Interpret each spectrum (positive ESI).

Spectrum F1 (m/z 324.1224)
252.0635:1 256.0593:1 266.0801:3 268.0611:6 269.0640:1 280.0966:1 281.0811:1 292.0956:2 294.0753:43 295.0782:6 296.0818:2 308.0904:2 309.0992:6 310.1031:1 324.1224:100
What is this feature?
The ion is C19H18NO4+. Retention time: 394 s.
Annotated peaks: 324.1224 C19H18NO4+ (precursor) | 308.0904 C18H14NO4+ (loss of CH4) | 294.0753 C17H12NO4+ (loss of C2H6) | 292.0956 C18H14NO3+ (loss of CH4O) | 268.0611 C15H10NO4+ (loss of C4H8) | 266.0801 C16H12NO3+ (loss of C3H6O)

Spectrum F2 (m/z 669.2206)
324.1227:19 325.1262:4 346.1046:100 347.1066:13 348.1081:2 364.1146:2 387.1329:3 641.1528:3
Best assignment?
The ion is C38H34N2NaO8+. Retention time: 397 s.
Annotated peaks: 324.1227 C19H18NO4+

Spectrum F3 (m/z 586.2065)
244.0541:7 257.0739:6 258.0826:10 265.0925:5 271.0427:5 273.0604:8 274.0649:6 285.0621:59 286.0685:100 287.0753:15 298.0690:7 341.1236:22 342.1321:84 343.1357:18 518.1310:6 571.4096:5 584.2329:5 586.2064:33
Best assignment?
Ion C33H32NO9+, likely [M+H]+ of C33H31NO9; structure open. Likely class: Quinolines and derivatives. Retention time: 410 s.
Annotated peaks: 586.2064 C33H32NO9+ (precursor) | 342.1321 C19H20NO5+ | 341.1236 C16H21O8+ | 298.0690 C16H12NO5+ | 287.0753 C12H15O8+ | 286.0685 C15H12NO5+ | 273.0604 C11H13O8+ | 271.0427 C11H11O8+ | 265.0925 C10H17O8+ | 258.0826 C7H16NO9+

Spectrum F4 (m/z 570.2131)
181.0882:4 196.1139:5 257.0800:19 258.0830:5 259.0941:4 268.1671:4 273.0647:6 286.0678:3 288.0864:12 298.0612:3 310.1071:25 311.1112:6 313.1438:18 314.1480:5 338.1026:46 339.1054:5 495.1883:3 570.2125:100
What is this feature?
Unknown. Retention time: 423 s.

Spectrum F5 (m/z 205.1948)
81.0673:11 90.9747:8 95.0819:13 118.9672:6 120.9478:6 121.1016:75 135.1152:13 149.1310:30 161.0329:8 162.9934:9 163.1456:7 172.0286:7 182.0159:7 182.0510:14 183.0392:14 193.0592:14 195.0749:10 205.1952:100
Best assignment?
The ion is C15H25+. Retention time: 460 s.
Annotated peaks: 205.1952 C15H25+ (precursor) | 149.1310 C11H17+ (loss of C4H8) | 135.1152 C10H15+ (loss of C5H10) | 121.1016 C9H13+ (loss of C6H12)

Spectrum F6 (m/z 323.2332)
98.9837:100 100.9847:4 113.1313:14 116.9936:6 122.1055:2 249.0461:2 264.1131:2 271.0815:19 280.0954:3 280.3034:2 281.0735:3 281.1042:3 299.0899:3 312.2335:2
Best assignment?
Ion C16H36O4P+, likely [M+H]+ of C16H35O4P; structure open. Likely class: Organic phosphoric acids and derivatives. Retention time: 466 s.
Chance of each structure for C16H35O4P [M+H]+: Bis(2-ethylhexyl) phosphate, CCCCC(CC)COP(=O)(O)OCC(CC)CCCC: 0.30 | other: 0.70
Annotated peaks: 113.1313 C8H17+ | 98.9837 H4O4P+

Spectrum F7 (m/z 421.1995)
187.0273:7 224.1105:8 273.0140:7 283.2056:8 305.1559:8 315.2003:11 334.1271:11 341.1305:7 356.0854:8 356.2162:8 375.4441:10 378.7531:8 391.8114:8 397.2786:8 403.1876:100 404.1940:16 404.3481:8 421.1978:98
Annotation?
The ion is C24H30NaO5+. This ion alone may not settle the call. Retention time: 509 s.
Annotated peaks: 421.1978 C24H30NaO5+ (precursor) | 403.1876 C24H28NaO4+ (loss of H2O) | 283.2056 C20H27O+

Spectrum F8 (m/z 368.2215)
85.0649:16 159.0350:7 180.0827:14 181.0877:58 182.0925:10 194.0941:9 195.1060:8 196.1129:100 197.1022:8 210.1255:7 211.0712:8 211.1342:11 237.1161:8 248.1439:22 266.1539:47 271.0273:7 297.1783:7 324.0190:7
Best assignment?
The ion is C23H30NO3+. Retention time: 511 s.
Annotated peaks: 266.1539 C18H20NO+ | 248.1439 C18H18N+ | 210.1255 C15H16N+ | 196.1129 C14H14N+ | 194.0941 C14H12N+ | 85.0649 C5H9O+

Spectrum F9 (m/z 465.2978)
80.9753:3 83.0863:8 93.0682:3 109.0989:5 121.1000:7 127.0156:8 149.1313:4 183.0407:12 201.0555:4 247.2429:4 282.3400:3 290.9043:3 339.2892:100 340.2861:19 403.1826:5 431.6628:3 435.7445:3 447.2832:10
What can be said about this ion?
Ion C23H46O7P+, likely [M+H]+ of C23H45O7P; structure open. Retention time: 535 s.
Chance of each structure for C23H45O7P [M+H]+: CCCCCCCCC=CCCCCCCCC(=O)OCC(O)COP(=O)(O)OCC: 0.48 | CCCCCCCCC=CCCCCCCCC(=O)OCC(O)COP(=O)(OC)OC: 0.19 | other: 0.33
Annotated peaks: 447.2832 C23H44O6P+ (loss of H2O) | 339.2892 C21H39O3+ | 247.2429 C18H31+ | 183.0407 C5H12O5P+ | 149.1313 C11H17+ | 127.0156 C2H8O4P+ | 121.1000 C9H13+ | 83.0863 C6H11+

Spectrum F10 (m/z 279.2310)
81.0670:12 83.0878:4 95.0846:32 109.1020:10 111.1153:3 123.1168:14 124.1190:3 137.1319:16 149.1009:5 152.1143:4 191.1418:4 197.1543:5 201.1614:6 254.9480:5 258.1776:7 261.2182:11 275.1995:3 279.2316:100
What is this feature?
The ion is C18H31O2+. Retention time: 538 s.
Annotated peaks: 279.2316 C18H31O2+ (precursor) | 261.2182 C18H29O+ (loss of H2O) | 201.1614 C15H21+ (loss of C3H10O2) | 197.1543 C12H21O2+ (loss of C6H10) | 191.1418 C13H19O+ (loss of C5H12O) | 137.1319 C10H17+ | 123.1168 C9H15+ | 111.1153 C8H15+ | 109.1020 C8H13+ | 95.0846 C7H11+

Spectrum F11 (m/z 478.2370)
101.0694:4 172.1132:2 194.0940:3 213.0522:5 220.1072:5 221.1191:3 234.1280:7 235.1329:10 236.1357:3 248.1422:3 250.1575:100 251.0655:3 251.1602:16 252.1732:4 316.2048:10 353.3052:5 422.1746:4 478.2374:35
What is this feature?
No confident match or formula. Retention time: 563 s.

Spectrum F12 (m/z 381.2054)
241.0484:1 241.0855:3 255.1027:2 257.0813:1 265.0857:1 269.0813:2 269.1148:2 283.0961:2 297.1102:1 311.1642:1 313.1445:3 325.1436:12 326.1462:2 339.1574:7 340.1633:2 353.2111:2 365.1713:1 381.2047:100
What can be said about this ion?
C24H28O4, [M+H]+: Clausarin or an isomer (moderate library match). c12c(c(O)c3cc(C(C)(C)C=C)c(=O)oc3c1C(C)(C)C=C)C=CC(C)(C)O2. Retention time: 592 s.
Annotated peaks: 381.2047 C24H29O4+ (precursor) | 353.2111 C23H29O3+ (loss of CO) | 339.1574 C21H23O4+ (loss of C3H6) | 325.1436 C20H21O4+ (loss of C4H8) | 313.1445 C19H21O4+ (loss of C5H8) | 311.1642 C20H23O3+ (loss of C4H6O) | 297.1102 C18H17O4+ (loss of C6H12) | 283.0961 C17H15O4+ (loss of C7H14) | 269.1148 C17H17O3+ | 269.0813 C16H13O4+ | 257.0813 C15H13O4+ | 255.1027 C16H15O3+ | 241.0855 C15H13O3+ | 241.0484 C14H9O4+

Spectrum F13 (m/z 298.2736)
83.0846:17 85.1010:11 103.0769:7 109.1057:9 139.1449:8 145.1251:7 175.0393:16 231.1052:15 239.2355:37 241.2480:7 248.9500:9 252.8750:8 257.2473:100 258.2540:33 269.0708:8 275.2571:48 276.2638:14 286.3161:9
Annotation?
The ion is C18H36NO2+. Retention time: 605 s.
Annotated peaks: 257.2473 C16H33O2+ (loss of C2H3N) | 239.2355 C16H31O+ (loss of C2H5NO) | 85.1010 C6H13+ | 83.0846 C6H11+

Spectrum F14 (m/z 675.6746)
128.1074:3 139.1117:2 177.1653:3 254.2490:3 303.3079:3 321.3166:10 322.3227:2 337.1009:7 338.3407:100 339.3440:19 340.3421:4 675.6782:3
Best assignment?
The ion is C44H87N2O2+. Retention time: 683 s.
Annotated peaks: 675.6782 C44H87N2O2+ (precursor) | 338.3407 C22H44NO+ | 321.3166 C22H41O+

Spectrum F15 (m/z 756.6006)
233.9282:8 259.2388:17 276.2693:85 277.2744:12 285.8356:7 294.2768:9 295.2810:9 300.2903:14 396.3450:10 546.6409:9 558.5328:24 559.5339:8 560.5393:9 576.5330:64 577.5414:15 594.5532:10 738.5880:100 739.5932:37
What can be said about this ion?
Ion C43H82NO9+, likely [M+H]+ of C43H81NO9; structure open. Retention time: 768 s.
Annotated peaks: 738.5880 C43H80NO8+ (loss of H2O) | 594.5532 C41H72NO+ | 576.5330 C37H70NO3+ | 560.5393 C37H70NO2+ | 396.3450 C24H46NO3+ | 300.2903 C18H38NO2+ | 294.2768 C19H36NO+ | 276.2693 C19H34N+ | 259.2388 C19H31+

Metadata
Source: Citrus sinensis
MS platform: maXis 4G
Preparation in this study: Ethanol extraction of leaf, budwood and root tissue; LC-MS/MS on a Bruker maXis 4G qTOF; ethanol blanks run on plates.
Setting: orchard grove
Disease rating: 3.5
Strain: Valencia scion
Material: Roots
Genotype: rootstock Swingle
Extract: ethanol
Study: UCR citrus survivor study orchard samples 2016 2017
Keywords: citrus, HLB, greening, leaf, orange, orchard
